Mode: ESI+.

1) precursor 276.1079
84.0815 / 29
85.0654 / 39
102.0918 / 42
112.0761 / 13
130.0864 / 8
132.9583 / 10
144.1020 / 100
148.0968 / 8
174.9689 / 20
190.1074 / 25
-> The ion is C11H18NO7+. Class: Carboxylic acids and derivatives. Confidence 0.97. Collision energy 27.5.
Peak formulas, by exact mass: 190.1074 C8H16NO4+ (C3H2O3 lost); 148.0968 C6H14NO3+; 144.1020 C7H14NO2+; 130.0864 C6H12NO2+; 112.0761 C6H10NO+; 102.0918 C5H12NO+; 85.0654 C5H9O+; 84.0815 C5H10N+

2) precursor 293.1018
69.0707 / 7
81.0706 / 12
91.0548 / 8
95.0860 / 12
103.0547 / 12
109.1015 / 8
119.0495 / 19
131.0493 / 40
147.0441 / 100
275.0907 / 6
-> The ion is C15H17O6+. Class: Cinnamic acids and derivatives. Confidence 0.99. Collision energy 27.5.
Peak formulas, by exact mass: 147.0441 C9H7O2+; 131.0493 C9H7O+; 119.0495 C8H7O+; 109.1015 C8H13+; 103.0547 C8H7+; 95.0860 C7H11+; 91.0548 C7H7+; 81.0706 C6H9+; 69.0707 C5H9+

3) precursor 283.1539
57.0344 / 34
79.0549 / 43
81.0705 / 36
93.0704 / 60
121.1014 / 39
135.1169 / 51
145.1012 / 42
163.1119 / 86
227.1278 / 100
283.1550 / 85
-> Likely formula C15H22O5 ([M+H]+, ion C15H23O5+). Confidence 0.81. Collision energy 27.5.
Peak formulas, by exact mass: 283.1550 C15H23O5+ (precursor); 227.1278 C12H19O4+ (C3H4O lost); 163.1119 C11H15O+; 145.1012 C11H13+; 135.1169 C10H15+; 121.1014 C9H13+; 93.0704 C7H9+; 81.0705 C6H9+; 79.0549 C6H7+; 57.0344 C3H5O+

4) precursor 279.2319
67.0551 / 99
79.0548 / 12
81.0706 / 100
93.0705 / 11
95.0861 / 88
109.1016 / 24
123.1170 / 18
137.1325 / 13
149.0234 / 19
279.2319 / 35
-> The ion is C18H31O2+. Class: Fatty Acyls. Confidence 1.00. Collision energy 27.5.
Peak formulas, by exact mass: 279.2319 C18H31O2+ (precursor); 137.1325 C10H17+; 123.1170 C9H15+; 109.1016 C8H13+; 95.0861 C7H11+; 93.0705 C7H9+; 81.0706 C6H9+; 79.0548 C6H7+; 67.0551 C5H7+

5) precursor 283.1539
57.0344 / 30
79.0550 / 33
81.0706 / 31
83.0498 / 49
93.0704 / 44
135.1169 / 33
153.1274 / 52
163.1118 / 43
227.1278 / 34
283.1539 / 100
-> Likely formula C15H22O5 ([M+H]+, ion C15H23O5+). Confidence 0.79. Collision energy 27.5.
Peak formulas, by exact mass: 283.1539 C15H23O5+ (precursor); 227.1278 C12H19O4+ (C3H4O lost); 163.1118 C11H15O+; 153.1274 C10H17O+; 135.1169 C10H15+; 93.0704 C7H9+; 83.0498 C5H7O+; 81.0706 C6H9+; 79.0550 C6H7+; 57.0344 C3H5O+

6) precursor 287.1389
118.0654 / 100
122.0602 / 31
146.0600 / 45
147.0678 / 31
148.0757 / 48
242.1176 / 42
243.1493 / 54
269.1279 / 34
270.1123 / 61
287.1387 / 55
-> The ion is C16H19N2O3+. Confidence 0.99. Collision energy 27.5.
Peak formulas, by exact mass: 287.1387 C16H19N2O3+ (precursor); 270.1123 C16H16NO3+ (NH3 lost); 243.1493 C15H19N2O+ (CO2 lost); 242.1176 C15H16NO2+ (CH3NO lost); 148.0757 C9H10NO+; 147.0678 C9H9NO+•; 146.0600 C9H8NO+; 122.0602 C7H8NO+; 118.0654 C8H8N+

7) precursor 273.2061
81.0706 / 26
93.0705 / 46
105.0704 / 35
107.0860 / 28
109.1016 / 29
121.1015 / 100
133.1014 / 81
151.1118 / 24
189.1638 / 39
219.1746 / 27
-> Likely formula C15H28O4 ([M+H]+, ion C15H29O4+). Confidence 0.83. Collision energy 27.5.
Peak formulas, by exact mass: 219.1746 C15H23O+ (3 H2O lost); 189.1638 C14H21+ (CH8O4 lost); 133.1014 C10H13+; 121.1015 C9H13+; 109.1016 C8H13+; 107.0860 C8H11+; 105.0704 C8H9+; 93.0705 C7H9+; 81.0706 C6H9+

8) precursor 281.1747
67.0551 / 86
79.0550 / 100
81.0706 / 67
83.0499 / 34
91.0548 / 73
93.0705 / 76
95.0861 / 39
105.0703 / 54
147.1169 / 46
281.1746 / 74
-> The ion is C16H25O4+. Confidence 1.00. Collision energy 27.5.
Peak formulas, by exact mass: 281.1746 C16H25O4+ (precursor); 147.1169 C11H15+; 105.0703 C8H9+; 95.0861 C7H11+; 93.0705 C7H9+; 91.0548 C7H7+; 83.0499 C5H7O+; 81.0706 C6H9+; 79.0550 C6H7+; 67.0551 C5H7+

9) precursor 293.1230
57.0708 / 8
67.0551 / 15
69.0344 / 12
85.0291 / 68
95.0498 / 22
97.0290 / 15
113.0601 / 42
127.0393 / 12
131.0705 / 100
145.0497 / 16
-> Likely formula C12H20O8 ([M+H]+, ion C12H21O8+). Confidence 0.98. Collision energy 27.5.
Structure candidates for C12H20O8 [M+H]+, most likely first: CC1(C)COC(=O)C1OC1OC(CO)C(O)C(O)C1O 0.20; none of these 0.80
Peak formulas, by exact mass: 145.0497 C6H9O4+; 131.0705 C6H11O3+; 127.0393 C6H7O3+; 113.0601 C6H9O2+; 97.0290 C5H5O2+; 95.0498 C6H7O+; 85.0291 C4H5O2+; 69.0344 C4H5O+; 67.0551 C5H7+; 57.0708 C4H9+

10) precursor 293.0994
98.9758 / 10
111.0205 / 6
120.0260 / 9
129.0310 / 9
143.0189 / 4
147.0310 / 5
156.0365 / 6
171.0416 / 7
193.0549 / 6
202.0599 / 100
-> Unknown. Collision energy 27.5.

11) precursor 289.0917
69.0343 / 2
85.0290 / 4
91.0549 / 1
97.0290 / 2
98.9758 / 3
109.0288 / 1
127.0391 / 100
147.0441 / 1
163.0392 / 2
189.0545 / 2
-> The ion is C12H17O8+. Confidence 1.00. Collision energy 27.5.
Peak formulas, by exact mass: 127.0391 C6H7O3+; 85.0290 C4H5O2+

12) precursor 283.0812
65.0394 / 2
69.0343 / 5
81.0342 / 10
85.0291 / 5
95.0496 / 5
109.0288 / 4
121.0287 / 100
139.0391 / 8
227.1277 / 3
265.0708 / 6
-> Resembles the [M+H-H2O]+ spectrum of Glucopyranose, 1-O-[(2E)-3-(2-hydroxyphenyl)-1-oxo-2-propen-1-yl]- (O=C(C=Cc1ccccc1O)OC1OC(CO)C(O)C(O)C1O, m/z 309.0969); the precursor differs by -C2H2. Ion formula C13H15O7+. The link is tentative. Collision energy 27.5.
Peak formulas, by exact mass: 265.0708 C13H13O6+ (H2O lost); 139.0391 C7H7O3+; 121.0287 C7H5O2+; 109.0288 C6H5O2+; 85.0291 C4H5O2+; 81.0342 C5H5O+; 69.0343 C4H5O+; 65.0394 C5H5+

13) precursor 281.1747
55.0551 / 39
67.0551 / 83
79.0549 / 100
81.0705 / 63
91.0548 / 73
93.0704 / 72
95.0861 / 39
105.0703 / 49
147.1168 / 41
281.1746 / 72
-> The ion is C16H25O4+. Confidence 1.00. Collision energy 27.5.
Peak formulas, by exact mass: 281.1746 C16H25O4+ (precursor); 147.1168 C11H15+; 105.0703 C8H9+; 95.0861 C7H11+; 93.0704 C7H9+; 91.0548 C7H7+; 81.0705 C6H9+; 79.0549 C6H7+; 67.0551 C5H7+; 55.0551 C4H7+

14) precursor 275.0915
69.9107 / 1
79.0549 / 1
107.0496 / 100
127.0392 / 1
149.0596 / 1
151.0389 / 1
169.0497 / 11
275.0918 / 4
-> Neutral formula C15H14O5 ([M+H]+); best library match phloretin, SMILES O=C(CCc1ccc(O)cc1)c1c(O)cc(O)cc1O. Collision energy 27.5.
Peak formulas, by exact mass: 275.0918 C15H15O5+ (precursor); 169.0497 C8H9O4+ (piece *CC(=O)c1c(O)cc(O)cc1O); 151.0389 C8H7O3+; 149.0596 C9H9O2+ (piece *C(=O)CCc1ccc(O)cc1); 127.0392 C6H7O3+ (piece *c1c(O)cc(O)cc1O); 107.0496 C7H7O+ hydroxybenzyl; 79.0549 C6H7+

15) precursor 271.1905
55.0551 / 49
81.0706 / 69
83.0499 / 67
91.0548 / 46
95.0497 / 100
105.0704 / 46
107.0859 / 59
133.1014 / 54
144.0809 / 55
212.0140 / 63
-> Likely formula C15H26O4 ([M+H]+, ion C15H27O4+). Confidence 0.92. Collision energy 27.5.
Peak formulas, by exact mass: 133.1014 C10H13+; 107.0859 C8H11+; 105.0704 C8H9+; 95.0497 C6H7O+; 91.0548 C7H7+; 83.0499 C5H7O+; 81.0706 C6H9+; 55.0551 C4H7+

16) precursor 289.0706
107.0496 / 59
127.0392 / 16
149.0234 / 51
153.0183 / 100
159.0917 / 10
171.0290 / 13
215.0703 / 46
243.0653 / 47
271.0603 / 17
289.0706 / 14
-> Neutral formula C15H12O6 ([M+H]+); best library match Dihydrokaempferol, SMILES O=C1c2c(O)cc(O)cc2OC(c2ccc(O)cc2)C1O. Compound class: Phenylpropanoids and polyketides > Flavonoids. Collision energy 27.5.
Peak formulas, by exact mass: 289.0706 C15H13O6+ (precursor); 271.0603 C15H11O5+ (H2O lost); 243.0653 C14H11O4+ (CH2O2 lost); 215.0703 C13H11O3+ (C2H2O3 lost); 153.0183 C7H5O4+; 149.0234 C8H5O3+; 127.0392 C6H7O3+; 107.0496 C7H7O+

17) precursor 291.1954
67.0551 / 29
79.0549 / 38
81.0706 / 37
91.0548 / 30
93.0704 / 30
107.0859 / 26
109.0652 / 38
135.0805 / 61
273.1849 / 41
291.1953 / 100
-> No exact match. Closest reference: FA 18:3;O2 ([M+H-H2O]+ 293.2111), shifted by -2.0157 (-H2). That gives C18H27O3+. The formula is firmer than the structure. Collision energy 27.5.
Peak formulas, by exact mass: 291.1953 C18H27O3+ (precursor); 273.1849 C18H25O2+ (H2O lost); 135.0805 C9H11O+; 109.0652 C7H9O+; 107.0859 C8H11+; 93.0704 C7H9+; 91.0548 C7H7+; 81.0706 C6H9+; 79.0549 C6H7+; 67.0551 C5H7+

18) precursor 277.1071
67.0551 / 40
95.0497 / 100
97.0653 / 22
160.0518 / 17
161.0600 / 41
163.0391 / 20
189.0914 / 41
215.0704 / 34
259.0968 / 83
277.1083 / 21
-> Likely formula C15H16O5 ([M+H]+, ion C15H17O5+). Confidence 0.80. Collision energy 27.5.
Peak formulas, by exact mass: 277.1083 C15H17O5+ (precursor); 259.0968 C15H15O4+ (H2O lost); 215.0704 C13H11O3+ (C2H6O2 lost); 189.0914 C12H13O2+ (C3H4O3 lost); 163.0391 C9H7O3+; 161.0600 C10H9O2+; 160.0518 C10H8O2+•; 97.0653 C6H9O+; 95.0497 C6H7O+; 67.0551 C5H7+

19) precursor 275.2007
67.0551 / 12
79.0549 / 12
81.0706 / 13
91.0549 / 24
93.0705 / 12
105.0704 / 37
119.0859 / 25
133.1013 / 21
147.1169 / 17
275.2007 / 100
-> The ion is C18H27O2+. Confidence 1.00. Collision energy 27.5.
Peak formulas, by exact mass: 275.2007 C18H27O2+ (precursor); 147.1169 C11H15+; 133.1013 C10H13+; 119.0859 C9H11+; 105.0704 C8H9+; 93.0705 C7H9+; 91.0549 C7H7+; 81.0706 C6H9+; 79.0549 C6H7+; 67.0551 C5H7+

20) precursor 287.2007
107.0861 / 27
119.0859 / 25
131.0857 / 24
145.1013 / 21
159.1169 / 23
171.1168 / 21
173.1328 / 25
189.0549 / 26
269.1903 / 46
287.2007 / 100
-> The ion is C19H27O2+. Confidence 1.00. Collision energy 27.5.
Peak formulas, by exact mass: 287.2007 C19H27O2+ (precursor); 269.1903 C19H25O+ (H2O lost); 173.1328 C13H17+; 171.1168 C13H15+; 159.1169 C12H15+; 145.1013 C11H13+; 131.0857 C10H11+; 119.0859 C9H11+; 107.0861 C8H11+

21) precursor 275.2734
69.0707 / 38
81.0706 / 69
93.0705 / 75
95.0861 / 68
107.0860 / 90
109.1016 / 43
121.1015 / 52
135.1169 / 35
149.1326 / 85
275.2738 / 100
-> The ion is C20H35+. Confidence 1.00. Collision energy 27.5.
Peak formulas, by exact mass: 275.2738 C20H35+ (precursor); 149.1326 C11H17+; 135.1169 C10H15+; 121.1015 C9H13+; 109.1016 C8H13+; 107.0860 C8H11+; 95.0861 C7H11+; 93.0705 C7H9+; 81.0706 C6H9+; 69.0707 C5H9+

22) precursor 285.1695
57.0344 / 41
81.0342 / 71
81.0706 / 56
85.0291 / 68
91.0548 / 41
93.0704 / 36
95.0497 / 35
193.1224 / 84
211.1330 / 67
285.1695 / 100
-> Likely formula C15H24O5 ([M+H]+, ion C15H25O5+). Class: Fatty Acyls. Confidence 0.73. Collision energy 27.5.
Structure candidates for C15H24O5 [M+H]+, most likely first: O=C(CCCCCCCc1ccco1)OCC(O)CO (in silico) 0.11; CCC=CCC1C(=O)CCC1CC(=O)OCC(O)CO 0.10; none of these 0.79
Peak formulas, by exact mass: 285.1695 C15H25O5+ (precursor); 211.1330 C12H19O3+ (C3H6O2 lost); 193.1224 C12H17O2+ (C3H8O3 lost); 95.0497 C6H7O+; 93.0704 C7H9+; 91.0548 C7H7+; 85.0291 C4H5O2+; 81.0706 C6H9+; 81.0342 C5H5O+; 57.0344 C3H5O+

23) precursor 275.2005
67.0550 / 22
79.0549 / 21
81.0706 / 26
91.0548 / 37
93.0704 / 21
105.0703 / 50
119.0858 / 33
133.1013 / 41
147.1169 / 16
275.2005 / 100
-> The ion is C18H27O2+. Class: Fatty Acyls. Confidence 1.00. Collision energy 27.5.
Peak formulas, by exact mass: 275.2005 C18H27O2+ (precursor); 147.1169 C11H15+; 133.1013 C10H13+; 119.0858 C9H11+; 105.0703 C8H9+; 93.0704 C7H9+; 91.0548 C7H7+; 81.0706 C6H9+; 79.0549 C6H7+; 67.0550 C5H7+

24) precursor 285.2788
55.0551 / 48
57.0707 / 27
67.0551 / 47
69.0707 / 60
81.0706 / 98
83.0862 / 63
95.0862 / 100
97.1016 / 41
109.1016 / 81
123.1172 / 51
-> The ion is C18H37O2+. Class: Fatty Acyls. Confidence 1.00. Collision energy 27.5.
Peak formulas, by exact mass: 123.1172 C9H15+; 109.1016 C8H13+; 97.1016 C7H13+; 95.0862 C7H11+; 83.0862 C6H11+; 81.0706 C6H9+; 69.0707 C5H9+; 67.0551 C5H7+; 57.0707 C4H9+; 55.0551 C4H7+

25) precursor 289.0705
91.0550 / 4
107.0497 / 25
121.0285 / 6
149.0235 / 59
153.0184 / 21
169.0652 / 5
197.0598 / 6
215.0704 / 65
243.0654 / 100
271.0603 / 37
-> C15H12O6, seen as [M+H]+. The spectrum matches Dihydrokaempferol, O=C1c2c(O)cc(O)cc2OC(c2ccc(O)cc2)C1O (MSI level 2). Could also be Maesopsin (O=C1c2c(O)cc(O)cc2OC1(O)Cc1ccc(O)cc1). Collision energy 27.5.
Peak formulas, by exact mass: 271.0603 C15H11O5+ (H2O lost); 243.0654 C14H11O4+ (CH2O2 lost); 215.0704 C13H11O3+ (C2H2O3 lost); 197.0598 C13H9O2+ (C2H4O4 lost); 153.0184 C7H5O4+; 149.0235 C8H5O3+; 121.0285 C7H5O2+; 107.0497 C7H7O+

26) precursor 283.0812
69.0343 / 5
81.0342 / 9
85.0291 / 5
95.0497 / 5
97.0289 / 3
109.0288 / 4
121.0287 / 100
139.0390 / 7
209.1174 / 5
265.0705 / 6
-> The ion is C13H15O7+. Confidence 1.00. Collision energy 27.5.
Peak formulas, by exact mass: 265.0705 C13H13O6+ (H2O lost); 139.0390 C7H7O3+; 121.0287 C7H5O2+; 95.0497 C6H7O+; 85.0291 C4H5O2+; 81.0342 C5H5O+; 69.0343 C4H5O+

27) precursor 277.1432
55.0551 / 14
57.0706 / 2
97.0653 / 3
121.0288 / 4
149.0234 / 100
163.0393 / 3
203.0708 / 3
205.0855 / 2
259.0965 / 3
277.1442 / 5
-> Likely formula C16H20O4 ([M+H]+, ion C16H21O4+). Class: Benzene and substituted derivatives. Confidence 0.70. Collision energy 27.5.
Structure candidates for C16H20O4 [M+H]+, most likely first: Phthalic acid, isobutyl 2-methylallyl ester, C=C(C)COC(=O)c1ccccc1C(=O)OCC(C)C 0.09; C=C(C)COC(=O)c1ccccc1C(=O)OCCCC (in silico) 0.04; none of these 0.87
Peak formulas, by exact mass: 277.1442 C16H21O4+ (precursor); 149.0234 C8H5O3+; 55.0551 C4H7+

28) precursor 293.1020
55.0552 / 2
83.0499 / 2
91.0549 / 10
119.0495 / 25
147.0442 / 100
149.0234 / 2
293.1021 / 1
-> The ion is C15H17O6+. Class: Cinnamic acids and derivatives. Confidence 0.99. Collision energy 27.5.
Peak formulas, by exact mass: 293.1021 C15H17O6+ (precursor); 147.0442 C9H7O2+; 119.0495 C8H7O+; 91.0549 C7H7+

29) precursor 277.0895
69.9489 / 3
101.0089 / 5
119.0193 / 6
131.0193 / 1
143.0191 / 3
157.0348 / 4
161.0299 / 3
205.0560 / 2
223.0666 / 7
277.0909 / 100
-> Unknown. Collision energy 27.5.

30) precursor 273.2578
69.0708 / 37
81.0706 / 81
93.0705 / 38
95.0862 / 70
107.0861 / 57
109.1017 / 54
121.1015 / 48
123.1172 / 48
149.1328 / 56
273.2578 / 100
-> The ion is C20H33+. Confidence 1.00. Collision energy 27.5.
Peak formulas, by exact mass: 273.2578 C20H33+ (precursor); 149.1328 C11H17+; 123.1172 C9H15+; 121.1015 C9H13+; 109.1017 C8H13+; 107.0861 C8H11+; 95.0862 C7H11+; 93.0705 C7H9+; 81.0706 C6H9+; 69.0708 C5H9+

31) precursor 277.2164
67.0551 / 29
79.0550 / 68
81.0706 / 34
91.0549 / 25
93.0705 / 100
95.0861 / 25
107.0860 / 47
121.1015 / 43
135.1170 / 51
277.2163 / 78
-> The ion is C18H29O2+. Confidence 1.00. Collision energy 27.5.
Peak formulas, by exact mass: 277.2163 C18H29O2+ (precursor); 135.1170 C10H15+; 121.1015 C9H13+; 107.0860 C8H11+; 95.0861 C7H11+; 93.0705 C7H9+; 91.0549 C7H7+; 81.0706 C6H9+; 79.0550 C6H7+; 67.0551 C5H7+

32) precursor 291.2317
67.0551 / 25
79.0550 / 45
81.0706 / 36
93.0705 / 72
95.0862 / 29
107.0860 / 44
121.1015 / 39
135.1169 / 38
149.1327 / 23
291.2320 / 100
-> The ion is C19H31O2+. Class: Fatty Acyls. Confidence 1.00. Collision energy 27.5.
Peak formulas, by exact mass: 291.2320 C19H31O2+ (precursor); 149.1327 C11H17+; 135.1169 C10H15+; 121.1015 C9H13+; 107.0860 C8H11+; 95.0862 C7H11+; 93.0705 C7H9+; 81.0706 C6H9+; 79.0550 C6H7+; 67.0551 C5H7+

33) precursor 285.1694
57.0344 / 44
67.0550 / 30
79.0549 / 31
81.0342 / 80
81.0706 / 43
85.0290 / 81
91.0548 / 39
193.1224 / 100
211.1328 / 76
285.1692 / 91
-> Likely formula C15H24O5 ([M+H]+, ion C15H25O5+). Class: Fatty Acyls. Confidence 0.73. Collision energy 27.5.
Structure candidates for C15H24O5 [M+H]+, most likely first: O=C(CCCCCCCc1ccco1)OCC(O)CO (in silico) 0.11; CCC=CCC1C(=O)CCC1CC(=O)OCC(O)CO 0.10; none of these 0.79
Peak formulas, by exact mass: 285.1692 C15H25O5+ (precursor); 211.1328 C12H19O3+ (C3H6O2 lost); 193.1224 C12H17O2+ (C3H8O3 lost); 91.0548 C7H7+; 85.0290 C4H5O2+; 81.0706 C6H9+; 81.0342 C5H5O+; 79.0549 C6H7+; 67.0550 C5H7+; 57.0344 C3H5O+

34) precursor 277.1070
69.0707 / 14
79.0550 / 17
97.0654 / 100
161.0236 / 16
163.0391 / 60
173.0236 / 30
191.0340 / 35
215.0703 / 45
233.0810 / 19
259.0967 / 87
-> The ion is C15H17O5+. Confidence 0.96. Collision energy 27.5.
Peak formulas, by exact mass: 259.0967 C15H15O4+ (H2O lost); 233.0810 C13H13O4+ (C2H4O lost); 215.0703 C13H11O3+ (C2H6O2 lost); 191.0340 C10H7O4+ (C5H10O lost); 163.0391 C9H7O3+; 161.0236 C9H5O3+; 97.0654 C6H9O+; 79.0550 C6H7+; 69.0707 C5H9+

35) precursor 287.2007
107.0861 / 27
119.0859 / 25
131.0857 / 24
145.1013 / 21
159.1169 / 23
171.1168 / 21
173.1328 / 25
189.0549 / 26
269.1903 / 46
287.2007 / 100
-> The ion is C19H27O2+. Confidence 1.00. Collision energy 27.5.
Peak formulas, by exact mass: 287.2007 C19H27O2+ (precursor); 269.1903 C19H25O+ (H2O lost); 173.1328 C13H17+; 171.1168 C13H15+; 159.1169 C12H15+; 145.1013 C11H13+; 131.0857 C10H11+; 119.0859 C9H11+; 107.0861 C8H11+

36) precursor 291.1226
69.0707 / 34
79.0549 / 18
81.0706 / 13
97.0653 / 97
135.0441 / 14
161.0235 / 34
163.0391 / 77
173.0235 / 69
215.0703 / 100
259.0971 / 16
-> The ion is C16H19O5+. Confidence 0.97. Collision energy 27.5.
Peak formulas, by exact mass: 259.0971 C15H15O4+ (CH4O lost); 215.0703 C13H11O3+ (C3H8O2 lost); 163.0391 C9H7O3+; 161.0235 C9H5O3+; 135.0441 C8H7O2+; 97.0653 C6H9O+; 81.0706 C6H9+; 79.0549 C6H7+; 69.0707 C5H9+

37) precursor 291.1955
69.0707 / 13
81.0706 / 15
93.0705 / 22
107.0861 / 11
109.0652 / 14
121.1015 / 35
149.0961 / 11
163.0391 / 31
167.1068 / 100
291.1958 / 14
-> The ion is C18H27O3+. Confidence 1.00. Collision energy 27.5.
Peak formulas, by exact mass: 291.1958 C18H27O3+ (precursor); 167.1068 C10H15O2+; 163.0391 C9H7O3+; 149.0961 C10H13O+; 121.1015 C9H13+; 109.0652 C7H9O+; 107.0861 C8H11+; 93.0705 C7H9+; 81.0706 C6H9+; 69.0707 C5H9+

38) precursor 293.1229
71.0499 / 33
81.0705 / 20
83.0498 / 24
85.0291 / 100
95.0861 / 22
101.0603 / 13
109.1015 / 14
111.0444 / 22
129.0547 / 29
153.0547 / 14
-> The ion is C12H21O8+. Confidence 0.99. Collision energy 27.5.
Peak formulas, by exact mass: 153.0547 C8H9O3+; 129.0547 C6H9O3+; 111.0444 C6H7O2+; 109.1015 C8H13+; 101.0603 C5H9O2+; 95.0861 C7H11+; 85.0291 C4H5O2+; 83.0498 C5H7O+; 81.0705 C6H9+; 71.0499 C4H7O+

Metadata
Organism listed for the study: Gardenia jasminoides
Mass spectrometer: Q Exactive
Project: Reference metabolome of Gardenia jasminoides, several tissues, redundant spectra removed
